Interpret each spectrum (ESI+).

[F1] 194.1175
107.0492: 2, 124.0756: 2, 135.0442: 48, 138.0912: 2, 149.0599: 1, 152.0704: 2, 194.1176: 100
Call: The ion is C11H16NO2+. (p = 0.99). It comes off at 3.9 min.
Fragment ions: m/z 107.0492 C7H7O+; m/z 124.0756 C7H10NO+; m/z 135.0442 C8H7O2+; m/z 194.1176 C11H16NO2+ (precursor)

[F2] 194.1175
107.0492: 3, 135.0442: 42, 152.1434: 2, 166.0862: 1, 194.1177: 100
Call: The ion is C11H16NO2+. (p = 0.99). It comes off at 4.1 min.
Fragment ions: m/z 107.0492 C7H7O+; m/z 135.0442 C8H7O2+; m/z 194.1177 C11H16NO2+ (precursor)

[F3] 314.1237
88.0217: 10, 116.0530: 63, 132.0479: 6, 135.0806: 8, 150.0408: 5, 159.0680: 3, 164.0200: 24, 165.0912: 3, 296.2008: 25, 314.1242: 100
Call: Unassigned. It comes off at 4.1 min.

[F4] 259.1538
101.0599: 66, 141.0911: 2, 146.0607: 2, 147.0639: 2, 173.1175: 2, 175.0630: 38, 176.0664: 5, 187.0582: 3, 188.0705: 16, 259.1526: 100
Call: Unknown. It comes off at 4.3 min.

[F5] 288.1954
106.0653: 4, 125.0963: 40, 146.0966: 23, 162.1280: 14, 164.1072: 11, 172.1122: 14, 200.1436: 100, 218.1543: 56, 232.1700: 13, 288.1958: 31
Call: The ion is C18H26NO2+. (p = 0.99). It comes off at 4.5 min.
Fragment ions: m/z 106.0653 C7H8N+; m/z 125.0963 C8H13O+; m/z 146.0966 C10H12N+; m/z 162.1280 C11H16N+; m/z 164.1072 C10H14NO+; m/z 172.1122 C12H14N+; m/z 200.1436 C14H18N+; m/z 218.1543 C14H20NO+; m/z 232.1700 C15H22NO+; m/z 288.1958 C18H26NO2+ (precursor)

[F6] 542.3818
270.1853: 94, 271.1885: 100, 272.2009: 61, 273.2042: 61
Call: Unknown. It comes off at 4.6 min.

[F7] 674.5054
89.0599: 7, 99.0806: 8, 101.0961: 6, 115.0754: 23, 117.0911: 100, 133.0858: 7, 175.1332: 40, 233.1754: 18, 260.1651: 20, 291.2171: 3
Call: The ion is C33H72NO12+. Likely class: Organooxygen compounds. (p = 0.99). It comes off at 4.6 min.
Fragment ions: m/z 89.0599 C4H9O2+; m/z 99.0806 C6H11O+; m/z 101.0961 C6H13O+; m/z 115.0754 C6H11O2+; m/z 117.0911 C6H13O2+; m/z 133.0858 C6H13O3+; m/z 175.1332 C9H19O3+; m/z 233.1754 C12H25O4+; m/z 260.1651 C16H22NO2+

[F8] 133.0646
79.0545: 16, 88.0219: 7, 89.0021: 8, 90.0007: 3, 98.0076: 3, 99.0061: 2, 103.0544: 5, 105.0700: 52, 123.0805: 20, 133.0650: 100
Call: The ion is C9H9O+. Likely class: Benzene and substituted derivatives. (p = 1.00). It comes off at 4.7 min.
Fragment ions: m/z 79.0545 C6H7+; m/z 103.0544 C8H7+; m/z 105.0700 C8H9+; m/z 133.0650 C9H9O+ (precursor)

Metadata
Organism or sample type: Homo sapiens
Mass spectrometer: Q Exactive
Method: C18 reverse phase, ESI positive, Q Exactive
Extract: methanol-water (1:1)
Material: tooth powder
Clinical group: no disease reported
Data set: phase2 1000 teeth
Keywords: Teeth, Stains
